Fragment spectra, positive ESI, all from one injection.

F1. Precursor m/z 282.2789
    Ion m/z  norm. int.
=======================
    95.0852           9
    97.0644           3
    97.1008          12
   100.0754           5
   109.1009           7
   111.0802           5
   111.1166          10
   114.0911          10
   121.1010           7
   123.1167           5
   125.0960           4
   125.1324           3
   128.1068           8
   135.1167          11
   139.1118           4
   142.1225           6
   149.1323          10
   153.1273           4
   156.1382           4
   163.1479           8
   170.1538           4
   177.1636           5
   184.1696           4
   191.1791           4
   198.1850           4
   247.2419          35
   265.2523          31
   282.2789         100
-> Lipid FA 18:1 amide (C18H35NO, [M+H]+), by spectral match. Class: fatty acid amide. RT 122 s.
Peak assignments: 95.0852 = C7H11+ (loss of C11H25NO) | 97.0644 = C6H9O+ (loss of C12H27N) | 97.1008 = C7H13+ (loss of C11H23NO) | 100.0754 = C5H10NO+ (loss of C13H26) | 109.1009 = C8H13+ (loss of C10H23NO) | 111.0802 = C7H11O+ (loss of C11H25N) | 111.1166 = C8H15+ (loss of C10H21NO) | 114.0911 = C6H12NO+ (loss of C12H24) | 121.1010 = C9H13+ (loss of C9H23NO) | 123.1167 = C9H15+ (loss of C9H21NO) | 125.0960 = C8H13O+ (loss of C10H23N) | 125.1324 = C9H17+ (loss of C9H19NO) | 128.1068 = C7H14NO+ (loss of C11H22) | 135.1167 = C10H15+ (loss of C8H21NO) | 139.1118 = C9H15O+ (loss of C9H21N) | 142.1225 = C8H16NO+ (loss of C10H20) | 149.1323 = C11H17+ (loss of C7H19NO) | 153.1273 = C10H17O+ (loss of C8H19N) | 156.1382 = C9H18NO+ (loss of C9H18) | 170.1538 = C10H20NO+ (loss of C8H16) | 184.1696 = C11H22NO+ (loss of C7H14) | 198.1850 = C12H24NO+ (loss of C6H12) | 247.2419 = C18H31+ (loss of H2O + NH3) | 265.2523 = C18H33O+ (loss of NH3) | 282.2789 = precursor

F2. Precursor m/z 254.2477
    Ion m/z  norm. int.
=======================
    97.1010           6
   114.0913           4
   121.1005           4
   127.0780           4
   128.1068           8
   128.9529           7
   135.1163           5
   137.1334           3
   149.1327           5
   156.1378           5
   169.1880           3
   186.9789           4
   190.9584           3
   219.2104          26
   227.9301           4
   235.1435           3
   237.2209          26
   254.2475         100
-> The ion is C16H32NO+. Estimated probability 0.97. RT 94 s.
Peak assignments: 97.1010 = C7H13+ (loss of C9H19NO) | 114.0913 = C6H12NO+ (loss of C10H20) | 121.1005 = C9H13+ (loss of C7H19NO) | 128.1068 = C7H14NO+ (loss of C9H18) | 135.1163 = C10H15+ (loss of C6H17NO) | 156.1378 = C9H18NO+ (loss of C7H14) | 219.2104 = C16H27+ (loss of H2O + NH3) | 237.2209 = C16H29O+ (loss of NH3) | 254.2475 = precursor

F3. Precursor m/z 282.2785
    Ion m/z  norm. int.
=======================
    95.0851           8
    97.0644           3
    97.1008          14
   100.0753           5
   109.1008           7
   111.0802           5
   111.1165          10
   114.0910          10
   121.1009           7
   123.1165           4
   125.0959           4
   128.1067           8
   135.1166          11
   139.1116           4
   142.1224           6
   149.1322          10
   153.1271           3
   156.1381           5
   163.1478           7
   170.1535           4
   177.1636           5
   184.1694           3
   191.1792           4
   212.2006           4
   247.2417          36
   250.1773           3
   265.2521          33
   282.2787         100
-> [M+H]+ of FA 18:1 amide, C18H35NO; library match, given at the level the spectrum supports. The chain is known only by its carbons and double bonds. (fatty acid amide). RT 328 s.
Peak assignments: 95.0851 = C7H11+ (loss of C11H25NO) | 97.0644 = C6H9O+ (loss of C12H27N) | 97.1008 = C7H13+ (loss of C11H23NO) | 100.0753 = C5H10NO+ (loss of C13H26) | 109.1008 = C8H13+ (loss of C10H23NO) | 111.0802 = C7H11O+ (loss of C11H25N) | 111.1165 = C8H15+ (loss of C10H21NO) | 114.0910 = C6H12NO+ (loss of C12H24) | 121.1009 = C9H13+ (loss of C9H23NO) | 123.1165 = C9H15+ (loss of C9H21NO) | 125.0959 = C8H13O+ (loss of C10H23N) | 128.1067 = C7H14NO+ (loss of C11H22) | 135.1166 = C10H15+ (loss of C8H21NO) | 139.1116 = C9H15O+ (loss of C9H21N) | 142.1224 = C8H16NO+ (loss of C10H20) | 149.1322 = C11H17+ (loss of C7H19NO) | 153.1271 = C10H17O+ (loss of C8H19N) | 156.1381 = C9H18NO+ (loss of C9H18) | 170.1535 = C10H20NO+ (loss of C8H16) | 184.1694 = C11H22NO+ (loss of C7H14) | 212.2006 = C13H26NO+ (loss of C5H10) | 247.2417 = C18H31+ (loss of H2O + NH3) | 265.2521 = C18H33O+ (loss of NH3) | 282.2787 = precursor

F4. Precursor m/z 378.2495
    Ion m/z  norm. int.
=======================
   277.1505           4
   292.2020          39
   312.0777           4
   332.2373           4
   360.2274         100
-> No annotation. RT 358 s.

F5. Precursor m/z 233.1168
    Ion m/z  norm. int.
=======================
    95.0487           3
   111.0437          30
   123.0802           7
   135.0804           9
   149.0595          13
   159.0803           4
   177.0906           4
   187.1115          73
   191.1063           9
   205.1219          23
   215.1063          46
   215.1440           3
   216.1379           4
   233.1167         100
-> Ion C14H17O3+, likely [M+H]+ of C14H16O3; structure open. Estimated probability 0.70. RT 332 s.
Peak assignments: 95.0487 = C6H7O+ (loss of C8H10O2) | 111.0437 = C6H7O2+ (loss of C8H10O) | 123.0802 = C8H11O+ (loss of C6H6O2) | 135.0804 = C9H11O+ (loss of C5H6O2) | 149.0595 = C9H9O2+ (loss of C5H8O) | 159.0803 = C11H11O+ (loss of C3H6O2) | 177.0906 = C11H13O2+ (loss of C3H4O) | 187.1115 = C13H15O+ (loss of CH2O2) | 191.1063 = C12H15O2+ (loss of C2H2O) | 205.1219 = C13H17O2+ (loss of CO) | 215.1063 = C14H15O2+ (loss of H2O) | 233.1167 = precursor

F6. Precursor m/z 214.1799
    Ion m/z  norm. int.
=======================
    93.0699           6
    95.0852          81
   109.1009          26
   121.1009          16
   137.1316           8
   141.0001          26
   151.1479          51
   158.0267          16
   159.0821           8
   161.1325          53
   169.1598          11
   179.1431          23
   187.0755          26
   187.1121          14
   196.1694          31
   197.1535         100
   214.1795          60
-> The ion is C12H24NO2+. Estimated probability 0.99. RT 315 s.
Peak assignments: 93.0699 = C7H9+ (loss of C5H15NO2) | 95.0852 = C7H11+ (loss of C5H13NO2) | 109.1009 = C8H13+ (loss of C4H11NO2) | 121.1009 = C9H13+ (loss of C3H11NO2) | 137.1316 = C10H17+ (loss of C2H7NO2) | 151.1479 = C11H19+ (loss of CH5NO2) | 161.1325 = C12H17+ (loss of 2 H2O + NH3) | 179.1431 = C12H19O+ (loss of H2O + NH3) | 196.1694 = C12H22NO+ (loss of H2O) | 197.1535 = C12H21O2+ (loss of NH3) | 214.1795 = precursor

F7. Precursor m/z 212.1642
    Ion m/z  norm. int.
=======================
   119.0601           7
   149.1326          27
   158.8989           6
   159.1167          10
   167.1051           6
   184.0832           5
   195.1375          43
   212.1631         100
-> The ion is C12H22NO2+. Estimated probability 0.98. RT 316 s.
Peak assignments: 149.1326 = C11H17+ (loss of CH5NO2) | 159.1167 = C12H15+ (loss of 2 H2O + NH3) | 195.1375 = C12H19O2+ (loss of NH3) | 212.1631 = precursor

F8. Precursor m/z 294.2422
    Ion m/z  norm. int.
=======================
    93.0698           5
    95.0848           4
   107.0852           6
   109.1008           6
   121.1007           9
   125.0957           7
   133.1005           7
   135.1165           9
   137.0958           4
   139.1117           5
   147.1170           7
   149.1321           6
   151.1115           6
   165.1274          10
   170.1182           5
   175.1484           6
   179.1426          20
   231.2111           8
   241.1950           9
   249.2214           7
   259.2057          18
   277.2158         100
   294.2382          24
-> The ion is C18H32NO2+. Estimated probability 1.00. RT 324 s.
Peak assignments: 93.0698 = C7H9+ | 95.0848 = C7H11+ (loss of C11H21NO2) | 107.0852 = C8H11+ (loss of C10H21NO2) | 109.1008 = C8H13+ (loss of C10H19NO2) | 121.1007 = C9H13+ (loss of C9H19NO2) | 125.0957 = C8H13O+ (loss of C10H19NO) | 133.1005 = C10H13+ (loss of C8H19NO2) | 135.1165 = C10H15+ (loss of C8H17NO2) | 137.0958 = C9H13O+ (loss of C9H19NO) | 139.1117 = C9H15O+ (loss of C9H17NO) | 147.1170 = C11H15+ (loss of C7H17NO2) | 149.1321 = C11H17+ (loss of C7H15NO2) | 151.1115 = C10H15O+ (loss of C8H17NO) | 165.1274 = C11H17O+ (loss of C7H15NO) | 170.1182 = C9H16NO2+ (loss of C9H16) | 175.1484 = C13H19+ (loss of C5H13NO2) | 179.1426 = C12H19O+ (loss of C6H13NO) | 231.2111 = C17H27+ (loss of CH5NO2) | 241.1950 = C18H25+ (loss of 2 H2O + NH3) | 249.2214 = C17H29O+ (loss of CH3NO) | 259.2057 = C18H27O+ (loss of H2O + NH3) | 277.2158 = C18H29O2+ (loss of NH3)

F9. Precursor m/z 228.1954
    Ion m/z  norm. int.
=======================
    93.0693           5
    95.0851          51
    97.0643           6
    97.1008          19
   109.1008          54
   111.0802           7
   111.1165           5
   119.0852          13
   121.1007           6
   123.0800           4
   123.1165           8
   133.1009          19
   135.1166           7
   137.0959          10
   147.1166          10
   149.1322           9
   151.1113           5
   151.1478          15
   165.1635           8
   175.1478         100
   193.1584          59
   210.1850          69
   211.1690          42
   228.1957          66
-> The ion is C13H26NO2+. Class: Fatty Acyls. Estimated probability 1.00. RT 365 s.
Peak assignments: 93.0693 = C7H9+ (loss of C6H17NO2) | 95.0851 = C7H11+ (loss of C6H15NO2) | 97.0643 = C6H9O+ (loss of C7H17NO) | 97.1008 = C7H13+ (loss of C6H13NO2) | 109.1008 = C8H13+ (loss of C5H13NO2) | 111.0802 = C7H11O+ (loss of C6H15NO) | 111.1165 = C8H15+ (loss of C5H11NO2) | 119.0852 = C9H11+ (loss of C4H15NO2) | 121.1007 = C9H13+ (loss of C4H13NO2) | 123.0800 = C8H11O+ (loss of C5H15NO) | 123.1165 = C9H15+ (loss of C4H11NO2) | 133.1009 = C10H13+ (loss of C3H13NO2) | 135.1166 = C10H15+ (loss of C3H11NO2) | 147.1166 = C11H15+ (loss of C2H11NO2) | 149.1322 = C11H17+ (loss of C2H9NO2) | 151.1113 = C10H15O+ (loss of C3H11NO) | 151.1478 = C11H19+ (loss of C2H7NO2) | 165.1635 = C12H21+ (loss of CH5NO2) | 175.1478 = C13H19+ (loss of 2 H2O + NH3) | 193.1584 = C13H21O+ (loss of H2O + NH3) | 210.1850 = C13H24NO+ (loss of H2O) | 211.1690 = C13H23O2+ (loss of NH3) | 228.1957 = precursor

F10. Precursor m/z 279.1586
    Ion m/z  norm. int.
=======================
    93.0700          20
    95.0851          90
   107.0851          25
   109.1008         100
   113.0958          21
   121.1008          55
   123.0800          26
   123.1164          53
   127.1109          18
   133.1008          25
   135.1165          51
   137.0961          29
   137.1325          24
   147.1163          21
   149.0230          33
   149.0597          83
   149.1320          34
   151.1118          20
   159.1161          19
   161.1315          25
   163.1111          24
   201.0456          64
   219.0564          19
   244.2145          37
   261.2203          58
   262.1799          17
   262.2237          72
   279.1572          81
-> The ion is C16H23O4+. Estimated probability 0.97. RT 369 s.
Peak assignments: 93.0700 = C7H9+ (loss of C9H14O4) | 95.0851 = C7H11+ (loss of C9H12O4) | 107.0851 = C8H11+ (loss of C8H12O4) | 109.1008 = C8H13+ (loss of C8H10O4) | 113.0958 = C7H13O+ (loss of C9H10O3) | 121.1008 = C9H13+ (loss of C7H10O4) | 123.0800 = C8H11O+ (loss of C8H12O3) | 123.1164 = C9H15+ (loss of C7H8O4) | 127.1109 = C8H15O+ (loss of C8H8O3) | 133.1008 = C10H13+ (loss of C6H10O4) | 135.1165 = C10H15+ (loss of C6H8O4) | 137.0961 = C9H13O+ (loss of C7H10O3) | 137.1325 = C10H17+ (loss of C6H6O4) | 147.1163 = C11H15+ (loss of C5H8O4) | 149.0230 = C8H5O3+ (loss of C8H18O) | 149.0597 = C9H9O2+ (loss of C7H14O2) | 149.1320 = C11H17+ (loss of C5H6O4) | 151.1118 = C10H15O+ (loss of C6H8O3) | 159.1161 = C12H15+ (loss of C4H8O4) | 161.1315 = C12H17+ (loss of C4H6O4) | 163.1111 = C11H15O+ (loss of C5H8O3) | 279.1572 = precursor

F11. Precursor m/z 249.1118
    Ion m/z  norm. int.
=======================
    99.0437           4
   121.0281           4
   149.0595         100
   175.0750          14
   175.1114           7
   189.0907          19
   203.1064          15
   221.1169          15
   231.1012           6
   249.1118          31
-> The ion is C14H17O4+. Estimated probability 1.00. RT 341 s.
Peak assignments: 99.0437 = C5H7O2+ (loss of C9H10O2) | 121.0281 = C7H5O2+ (loss of C7H12O2) | 149.0595 = C9H9O2+ (loss of C5H8O2) | 175.0750 = C11H11O2+ (loss of C3H6O2) | 175.1114 = C12H15O+ (loss of C2H2O3) | 189.0907 = C12H13O2+ (loss of C2H4O2) | 203.1064 = C13H15O2+ (loss of CH2O2) | 221.1169 = C13H17O3+ (loss of CO) | 231.1012 = C14H15O3+ (loss of H2O) | 249.1118 = precursor

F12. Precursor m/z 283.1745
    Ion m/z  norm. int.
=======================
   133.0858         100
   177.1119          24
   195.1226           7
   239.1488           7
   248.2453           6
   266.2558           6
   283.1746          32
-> [M+H]+ of C12H26O7: Hexaethylene glycol, OCCOCCOCCOCCOCCOCCO. Class: Organooxygen compounds. Estimated probability 0.96. RT 190 s.
Candidates for C12H26O7 [M+H]+, with the chance of each: Hexaethylene glycol, OCCOCCOCCOCCOCCOCCO: 96% | something else: 4%
Peak assignments: 133.0858 = C6H13O3+ (loss of C6H14O4) | 177.1119 = C8H17O4+ (loss of C4H10O3) | 195.1226 = C8H19O5+ (loss of C4H8O2) | 239.1488 = C10H23O6+ (loss of C2H4O) | 283.1746 = precursor

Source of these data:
Species: Homo sapiens
Mass spectrometer: LTQ Orbitrap Velos
Preparation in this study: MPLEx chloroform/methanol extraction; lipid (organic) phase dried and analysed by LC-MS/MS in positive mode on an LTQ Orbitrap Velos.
Sample metadata: material: Calu-3 2B4 cells; method: lipidomics, positive mode; treatment: MERS-CoV delta16 mutant infection; time: 3 hours
Title: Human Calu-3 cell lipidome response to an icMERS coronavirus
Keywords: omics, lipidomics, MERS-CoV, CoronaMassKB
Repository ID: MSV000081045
